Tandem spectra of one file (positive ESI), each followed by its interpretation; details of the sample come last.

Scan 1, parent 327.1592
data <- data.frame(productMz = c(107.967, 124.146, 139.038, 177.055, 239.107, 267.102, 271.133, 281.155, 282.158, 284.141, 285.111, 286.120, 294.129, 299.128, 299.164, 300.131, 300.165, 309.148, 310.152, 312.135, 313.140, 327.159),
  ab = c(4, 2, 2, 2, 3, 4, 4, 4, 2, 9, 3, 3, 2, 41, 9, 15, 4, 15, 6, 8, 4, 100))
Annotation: Likely formula C20H22O4 ([M+H]+, ion C20H23O4+). Estimated probability 0.96. Retention 410 s.
Peak formulas, by exact mass: 327.159: C20H23O4+ precursor; 312.135: C19H20O4+•; 309.148: C20H21O3+ (H2O lost); 299.164: C19H23O3+ (CO lost); 299.128: C18H19O4+ (C2H4 lost); 284.141: C18H20O3+•; 281.155: C19H21O2+ (CH2O2 lost); 271.133: C17H19O3+ (C3H4O lost); 267.102: C17H15O3+ (C3H8O lost); 239.107: C16H15O2+ (C4H8O2 lost); 177.055: C10H9O3+ (C10H14O lost)

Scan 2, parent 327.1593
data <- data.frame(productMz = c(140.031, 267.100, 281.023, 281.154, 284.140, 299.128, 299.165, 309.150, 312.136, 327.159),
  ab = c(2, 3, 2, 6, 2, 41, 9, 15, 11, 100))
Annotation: Composition C20H23O4+; not identified further. Estimated probability 1.00. Retention 411 s.
Peak formulas, by exact mass: 327.159: C20H23O4+ precursor; 312.136: C19H20O4+•; 309.150: C20H21O3+ (H2O lost); 299.165: C19H23O3+ (CO lost); 299.128: C18H19O4+ (C2H4 lost); 281.154: C19H21O2+ (CH2O2 lost)

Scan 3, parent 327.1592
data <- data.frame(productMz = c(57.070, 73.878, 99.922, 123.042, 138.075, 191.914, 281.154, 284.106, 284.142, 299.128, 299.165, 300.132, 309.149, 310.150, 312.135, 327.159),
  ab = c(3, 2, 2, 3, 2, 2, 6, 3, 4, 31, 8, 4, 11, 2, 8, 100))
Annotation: Composition C20H23O4+; not identified further. Estimated probability 1.00. Retention 422 s.
Peak formulas, by exact mass: 327.159: C20H23O4+ precursor; 312.135: C19H20O4+•; 309.149: C20H21O3+ (H2O lost); 299.165: C19H23O3+ (CO lost); 299.128: C18H19O4+ (C2H4 lost); 284.142: C18H20O3+•; 281.154: C19H21O2+ (CH2O2 lost); 57.070: C4H9+

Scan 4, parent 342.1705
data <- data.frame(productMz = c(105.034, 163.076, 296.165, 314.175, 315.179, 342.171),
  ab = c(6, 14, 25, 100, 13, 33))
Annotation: Composition C20H24NO4+; not identified further. Estimated probability 1.00. Retention 429 s.
Peak formulas, by exact mass: 342.171: C20H24NO4+ precursor; 314.175: C19H24NO3+ (CO lost); 296.165: C19H22NO2+ (CH2O2 lost); 163.076: C10H11O2+ (C10H13NO2 lost); 105.034: C7H5O+

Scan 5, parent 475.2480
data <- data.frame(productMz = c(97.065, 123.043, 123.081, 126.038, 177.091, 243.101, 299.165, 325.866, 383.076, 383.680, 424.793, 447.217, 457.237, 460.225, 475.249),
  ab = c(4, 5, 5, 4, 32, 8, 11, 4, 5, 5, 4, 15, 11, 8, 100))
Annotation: Ion formula probably C30H35O5+. Another ion of the same compound would help confirm this. Estimated probability 0.81. Retention 444 s.
Peak formulas, by exact mass: 475.249: C30H35O5+ precursor; 460.225: C29H32O5+•; 457.237: C30H33O4+ (H2O lost); 447.217: C28H31O5+ (C2H4 lost); 299.165: C19H23O3+ (C11H12O2 lost); 243.101: C15H15O3+; 177.091: C11H13O2+; 97.065: C6H9O+

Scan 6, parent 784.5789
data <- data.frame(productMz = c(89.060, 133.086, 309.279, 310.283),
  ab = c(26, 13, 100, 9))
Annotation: Likely formula C40H78O13 ([M+NH4]+, ion C40H82NO13+). Estimated probability 0.98. Retention 447 s.
Candidates for C40H78O13 [M+NH4]+, with the chance of each: CCCCCCCCC=CCCCCCCCC(=O)OCCOCCOCCOCCOCCOCCOCCOCCOCCOCCOCCO (in silico): 20%; something else: 80%
Peak formulas, by exact mass: 309.279: C20H37O2+; 133.086: C6H13O3+; 89.060: C4H9O2+

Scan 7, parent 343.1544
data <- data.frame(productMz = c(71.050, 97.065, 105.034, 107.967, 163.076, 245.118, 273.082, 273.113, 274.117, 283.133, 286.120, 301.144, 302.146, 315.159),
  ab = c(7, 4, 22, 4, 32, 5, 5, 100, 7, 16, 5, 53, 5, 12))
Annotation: Composition C20H23O5+; not identified further. Estimated probability 0.99. Retention 448 s.
Peak formulas, by exact mass: 315.159: C19H23O4+ (CO lost); 301.144: C18H21O4+ (C2H2O lost); 283.133: C18H19O3+ (C2H4O2 lost); 273.113: C16H17O4+ (C4H6O lost); 245.118: C15H17O3+ (C5H6O2 lost); 163.076: C10H11O2+ (C10H12O3 lost); 105.034: C7H5O+; 97.065: C6H9O+; 71.050: C4H7O+

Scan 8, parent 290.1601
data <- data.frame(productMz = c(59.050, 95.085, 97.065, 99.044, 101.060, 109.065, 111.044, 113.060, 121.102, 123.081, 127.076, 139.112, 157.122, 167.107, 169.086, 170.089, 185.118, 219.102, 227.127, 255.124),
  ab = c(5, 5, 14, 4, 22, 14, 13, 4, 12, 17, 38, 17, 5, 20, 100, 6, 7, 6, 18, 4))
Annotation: Likely formula C13H20O6 ([M+NH4]+, ion C13H24NO6+). Estimated probability 0.91. Retention 448 s.
Candidates for C13H20O6 [M+NH4]+, with the chance of each: 6,8-dioxotridecanedioic acid, O=C(O)CCCCC(=O)CC(=O)CCCCC(=O)O: 5%; CCC1CC(=O)OC(C)CC(=O)OC(C)CC(=O)O1: 3%; CC(C)(CC(=O)CC(=O)CC(C)(C)C(=O)O)C(=O)O (in silico): 3%; something else: 89%
Peak formulas, by exact mass: 255.124: C13H19O5+ (H2O + NH3 lost); 219.102: C13H15O3+ (H9NO3 lost); 185.118: C10H17O3+ (C3H7NO3 lost); 169.086: C9H13O3+ (C4H11NO3 lost); 167.107: C10H15O2+ (C3H9NO4 lost); 157.122: C9H17O2+ (C4H7NO4 lost); 139.112: C9H15O+ (C4H9NO5 lost); 127.076: C7H11O2+ (C6H13NO4 lost); 121.102: C9H13+ (C4H11NO6 lost); 113.060: C6H9O2+ (C7H15NO4 lost); 111.044: C6H7O2+ (C7H17NO4 lost); 109.065: C7H9O+ (C6H15NO5 lost); 101.060: C5H9O2+ (C8H15NO4 lost); 99.044: C5H7O2+ (C8H17NO4 lost); 97.065: C6H9O+ (C7H15NO5 lost); 95.085: C7H11+ (C6H13NO6 lost); 59.050: C3H7O+

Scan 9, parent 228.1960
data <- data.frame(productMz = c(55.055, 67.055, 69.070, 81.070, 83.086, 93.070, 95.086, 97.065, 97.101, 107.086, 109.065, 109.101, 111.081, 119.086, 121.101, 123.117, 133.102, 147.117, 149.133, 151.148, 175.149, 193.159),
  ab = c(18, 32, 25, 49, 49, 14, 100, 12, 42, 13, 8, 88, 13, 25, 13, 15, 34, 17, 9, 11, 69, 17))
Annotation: Composition C13H26NO2+; not identified further. Likely class: Fatty Acyls. Estimated probability 1.00. Retention 448 s.
Peak formulas, by exact mass: 193.159: C13H21O+ (H2O + NH3 lost); 175.149: C13H19+ (2 H2O + NH3 lost); 151.148: C11H19+ (C2H7NO2 lost); 149.133: C11H17+ (C2H9NO2 lost); 147.117: C11H15+ (C2H11NO2 lost); 133.102: C10H13+ (C3H13NO2 lost); 123.117: C9H15+ (C4H11NO2 lost); 121.101: C9H13+ (C4H13NO2 lost); 119.086: C9H11+ (C4H15NO2 lost); 111.081: C7H11O+ (C6H15NO lost); 109.101: C8H13+ (C5H13NO2 lost); 109.065: C7H9O+ (C6H17NO lost); 107.086: C8H11+ (C5H15NO2 lost); 97.101: C7H13+ (C6H13NO2 lost); 97.065: C6H9O+ (C7H17NO lost); 95.086: C7H11+ (C6H15NO2 lost); 93.070: C7H9+ (C6H17NO2 lost); 83.086: C6H11+ (C7H15NO2 lost); 81.070: C6H9+ (C7H17NO2 lost); 69.070: C5H9+ (C8H17NO2 lost); 67.055: C5H7+ (C8H19NO2 lost); 55.055: C4H7+ (C9H19NO2 lost)

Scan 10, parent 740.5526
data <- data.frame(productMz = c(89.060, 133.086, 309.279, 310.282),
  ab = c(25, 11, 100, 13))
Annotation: Likely formula C38H74O12 ([M+NH4]+, ion C38H78NO12+). Likely class: Fatty Acyls. Estimated probability 1.00. Retention 449 s.
Candidates for C38H74O12 [M+NH4]+, with the chance of each: CCCCCCCCC=CCCCCCCCC(=O)OCCOCCOCCOCCOCCOCCOCCOCCOCCOCCO (in silico): 22%; something else: 78%
Peak formulas, by exact mass: 309.279: C20H37O2+; 133.086: C6H13O3+; 89.060: C4H9O2+

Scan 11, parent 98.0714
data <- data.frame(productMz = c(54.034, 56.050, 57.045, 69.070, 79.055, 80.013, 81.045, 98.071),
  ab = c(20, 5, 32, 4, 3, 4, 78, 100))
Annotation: Composition C4H8N3+; not identified further. Estimated probability 1.00. Retention 451 s.
Peak formulas, by exact mass: 98.071: C4H8N3+ precursor; 81.045: C4H5N2+ (NH3 lost); 57.045: C2H5N2+ (C2H3N lost); 56.050: C3H6N+ (CH2N2 lost); 54.034: C3H4N+ (CH4N2 lost)

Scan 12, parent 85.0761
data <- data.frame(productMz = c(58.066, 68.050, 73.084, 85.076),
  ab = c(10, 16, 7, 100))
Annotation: Likely formula C4H8N2 ([M+H]+, ion C4H9N2+). Estimated probability 0.93. Retention 456 s.
Peak formulas, by exact mass: 85.076: C4H9N2+ precursor; 68.050: C4H6N+ (NH3 lost); 58.066: C3H8N+ (HCN lost)

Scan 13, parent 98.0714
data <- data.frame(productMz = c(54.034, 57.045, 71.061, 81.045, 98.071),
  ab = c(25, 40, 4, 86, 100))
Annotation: Composition C4H8N3+; not identified further. Estimated probability 1.00. Retention 457 s.
Peak formulas, by exact mass: 98.071: C4H8N3+ precursor; 81.045: C4H5N2+ (NH3 lost); 71.061: C3H7N2+ (HCN lost); 57.045: C2H5N2+ (C2H3N lost); 54.034: C3H4N+ (CH4N2 lost)

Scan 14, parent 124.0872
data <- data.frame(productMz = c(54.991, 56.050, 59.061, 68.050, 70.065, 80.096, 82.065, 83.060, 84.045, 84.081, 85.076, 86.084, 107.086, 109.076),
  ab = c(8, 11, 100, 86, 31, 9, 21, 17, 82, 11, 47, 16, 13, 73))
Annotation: Composition C6H10N3+; not identified further. Estimated probability 0.94. Retention 458 s.
Peak formulas, by exact mass: 85.076: C4H9N2+ (C2HN lost); 84.081: C5H10N+ (CN2 lost); 83.060: C4H7N2+ (C2H3N lost); 82.065: C5H8N+ (CH2N2 lost); 70.065: C4H8N+ (C2H2N2 lost); 68.050: C4H6N+ (C2H4N2 lost); 59.061: C2H7N2+ (C4H3N lost); 56.050: C3H6N+ (C3H4N2 lost)

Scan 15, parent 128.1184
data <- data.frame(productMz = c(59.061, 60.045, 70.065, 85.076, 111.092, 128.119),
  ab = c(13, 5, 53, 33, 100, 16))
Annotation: Composition C6H14N3+; not identified further. Estimated probability 1.00. Retention 460 s.
Candidates for C6H13N3 [M+H]+, with the chance of each: 2-(2-methyl-4,5-dihydroimidazol-1-yl)ethanamine, CC1=NCCN1CCN: 10%; something else: 90%
Peak formulas, by exact mass: 128.119: C6H14N3+ precursor; 111.092: C6H11N2+ (NH3 lost); 85.076: C4H9N2+ (C2H5N lost); 70.065: C4H8N+ (C2H6N2 lost); 59.061: C2H7N2+ (C4H7N lost)

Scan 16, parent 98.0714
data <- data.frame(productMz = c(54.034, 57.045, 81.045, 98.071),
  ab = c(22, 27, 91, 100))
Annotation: Composition C4H8N3+; not identified further. Estimated probability 1.00. Retention 462 s.
Peak formulas, by exact mass: 98.071: C4H8N3+ precursor; 81.045: C4H5N2+ (NH3 lost); 57.045: C2H5N2+ (C2H3N lost); 54.034: C3H4N+ (CH4N2 lost)

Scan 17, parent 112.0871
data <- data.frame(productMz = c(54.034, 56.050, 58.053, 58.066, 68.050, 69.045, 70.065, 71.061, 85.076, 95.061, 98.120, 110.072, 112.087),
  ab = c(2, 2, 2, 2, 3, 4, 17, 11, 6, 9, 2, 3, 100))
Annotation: Composition C5H10N3+; not identified further. Estimated probability 1.00. Retention 463 s.
Peak formulas, by exact mass: 112.087: C5H10N3+ precursor; 95.061: C5H7N2+ (NH3 lost); 85.076: C4H9N2+ (HCN lost); 71.061: C3H7N2+ (C2H3N lost); 70.065: C4H8N+ (CH2N2 lost); 69.045: C3H5N2+ (C2H5N lost); 68.050: C4H6N+ (CH4N2 lost); 58.066: C3H8N+ (C2H2N2 lost); 56.050: C3H6N+ (C2H4N2 lost); 54.034: C3H4N+ (C2H6N2 lost)

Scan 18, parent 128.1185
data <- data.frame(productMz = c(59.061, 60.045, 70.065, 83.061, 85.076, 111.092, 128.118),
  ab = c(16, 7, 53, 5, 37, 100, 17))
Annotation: Composition C6H14N3+; not identified further. Estimated probability 1.00. Retention 465 s.
Candidates for C6H13N3 [M+H]+, with the chance of each: 2-(2-methyl-4,5-dihydroimidazol-1-yl)ethanamine, CC1=NCCN1CCN: 10%; something else: 90%
Peak formulas, by exact mass: 128.118: C6H14N3+ precursor; 111.092: C6H11N2+ (NH3 lost); 85.076: C4H9N2+ (C2H5N lost); 83.061: C4H7N2+ (C2H7N lost); 70.065: C4H8N+ (C2H6N2 lost); 59.061: C2H7N2+ (C4H7N lost)

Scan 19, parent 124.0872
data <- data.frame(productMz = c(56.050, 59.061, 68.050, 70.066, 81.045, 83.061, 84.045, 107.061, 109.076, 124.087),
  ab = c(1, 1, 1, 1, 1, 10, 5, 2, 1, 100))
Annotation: Composition C6H10N3+; not identified further. Estimated probability 0.96. Retention 466 s.
Peak formulas, by exact mass: 124.087: C6H10N3+ precursor; 107.061: C6H7N2+ (NH3 lost); 83.061: C4H7N2+ (C2H3N lost); 81.045: C4H5N2+ (C2H5N lost); 70.066: C4H8N+ (C2H2N2 lost); 68.050: C4H6N+ (C2H4N2 lost); 59.061: C2H7N2+ (C4H3N lost); 56.050: C3H6N+ (C3H4N2 lost)

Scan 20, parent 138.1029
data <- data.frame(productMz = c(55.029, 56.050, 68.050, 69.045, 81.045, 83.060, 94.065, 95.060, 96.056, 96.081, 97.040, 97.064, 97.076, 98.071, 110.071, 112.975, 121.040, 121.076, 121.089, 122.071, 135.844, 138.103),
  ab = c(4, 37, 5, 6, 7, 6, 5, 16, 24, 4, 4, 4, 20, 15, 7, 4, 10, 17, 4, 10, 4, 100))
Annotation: Composition C7H12N3+; not identified further. Estimated probability 0.99. Retention 467 s.
Peak formulas, by exact mass: 138.103: C7H12N3+ precursor; 122.071: C6H8N3+ (CH4 lost); 121.076: C7H9N2+ (NH3 lost); 110.071: C5H8N3+ (C2H4 lost); 98.071: C4H8N3+ (C3H4 lost); 97.076: C5H9N2+ (C2H3N lost); 96.081: C6H10N+ (CH2N2 lost); 96.056: C4H6N3+ (C3H6 lost); 95.060: C5H7N2+ (C2H5N lost); 94.065: C6H8N+ (CH4N2 lost); 83.060: C4H7N2+ (C3H5N lost); 81.045: C4H5N2+ (C3H7N lost); 69.045: C3H5N2+ (C4H7N lost); 68.050: C4H6N+ (C3H6N2 lost); 56.050: C3H6N+ (C4H6N2 lost); 55.029: C2H3N2+ (C5H9N lost)

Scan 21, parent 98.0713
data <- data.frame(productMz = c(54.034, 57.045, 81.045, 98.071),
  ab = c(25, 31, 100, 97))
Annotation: Composition C4H8N3+; not identified further. Estimated probability 1.00. Retention 467 s.
Peak formulas, by exact mass: 98.071: C4H8N3+ precursor; 81.045: C4H5N2+ (NH3 lost); 57.045: C2H5N2+ (C2H3N lost); 54.034: C3H4N+ (CH4N2 lost)

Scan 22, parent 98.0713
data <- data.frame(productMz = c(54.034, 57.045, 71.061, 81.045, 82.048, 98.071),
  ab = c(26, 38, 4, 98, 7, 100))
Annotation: Composition C4H8N3+; not identified further. Estimated probability 1.00. Retention 468 s.
Peak formulas, by exact mass: 98.071: C4H8N3+ precursor; 81.045: C4H5N2+ (NH3 lost); 71.061: C3H7N2+ (HCN lost); 57.045: C2H5N2+ (C2H3N lost); 54.034: C3H4N+ (CH4N2 lost)

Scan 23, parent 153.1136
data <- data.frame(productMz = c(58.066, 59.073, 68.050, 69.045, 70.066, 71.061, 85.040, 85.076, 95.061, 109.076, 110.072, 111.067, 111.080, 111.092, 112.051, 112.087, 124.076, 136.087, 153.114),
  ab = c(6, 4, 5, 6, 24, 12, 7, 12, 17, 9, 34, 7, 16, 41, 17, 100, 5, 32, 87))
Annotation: Composition C7H13N4+; not identified further. Estimated probability 0.98. Retention 468 s.
Peak formulas, by exact mass: 153.114: C7H13N4+ precursor; 136.087: C7H10N3+ (NH3 lost); 112.087: C5H10N3+ (C2H3N lost); 111.092: C6H11N2+ (CH2N2 lost); 111.067: C4H7N4+ (C3H6 lost); 110.072: C5H8N3+ (C2H5N lost); 109.076: C6H9N2+ (CH4N2 lost); 95.061: C5H7N2+ (C2H6N2 lost); 85.076: C4H9N2+ (C3H4N2 lost); 71.061: C3H7N2+ (C4H6N2 lost); 70.066: C4H8N+ (C3H5N3 lost); 69.045: C3H5N2+ (C4H8N2 lost); 68.050: C4H6N+ (C3H7N3 lost); 58.066: C3H8N+ (C4H5N3 lost)

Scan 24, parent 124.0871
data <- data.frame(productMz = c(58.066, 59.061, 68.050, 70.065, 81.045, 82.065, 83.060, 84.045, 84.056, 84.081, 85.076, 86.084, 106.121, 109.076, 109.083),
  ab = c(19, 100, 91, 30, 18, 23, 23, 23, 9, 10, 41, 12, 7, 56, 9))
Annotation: Composition C6H10N3+; not identified further. Estimated probability 0.94. Retention 469 s.
Peak formulas, by exact mass: 85.076: C4H9N2+ (C2HN lost); 84.081: C5H10N+ (CN2 lost); 84.056: C3H6N3+ (C3H4 lost); 83.060: C4H7N2+ (C2H3N lost); 82.065: C5H8N+ (CH2N2 lost); 81.045: C4H5N2+ (C2H5N lost); 70.065: C4H8N+ (C2H2N2 lost); 68.050: C4H6N+ (C2H4N2 lost); 59.061: C2H7N2+ (C4H3N lost); 58.066: C3H8N+ (C3H2N2 lost)

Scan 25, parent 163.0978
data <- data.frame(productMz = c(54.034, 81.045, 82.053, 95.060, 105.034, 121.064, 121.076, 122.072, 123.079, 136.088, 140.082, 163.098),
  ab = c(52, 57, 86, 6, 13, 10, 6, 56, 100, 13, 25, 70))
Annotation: Composition C8H11N4+; not identified further. Estimated probability 1.00. Retention 469 s.
Peak formulas, by exact mass: 163.098: C8H11N4+ precursor; 136.088: C7H10N3+ (HCN lost); 122.072: C6H8N3+ (C2H3N lost); 121.076: C7H9N2+ (CH2N2 lost); 95.060: C5H7N2+ (C3H4N2 lost); 81.045: C4H5N2+ (C4H6N2 lost); 54.034: C3H4N+ (C5H7N3 lost)

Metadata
Source: Homo sapiens
Instrument: Q Exactive
Run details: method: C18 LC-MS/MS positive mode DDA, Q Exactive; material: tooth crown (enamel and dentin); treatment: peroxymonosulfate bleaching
Dataset: phase 3 300 human teeth samples
Tags: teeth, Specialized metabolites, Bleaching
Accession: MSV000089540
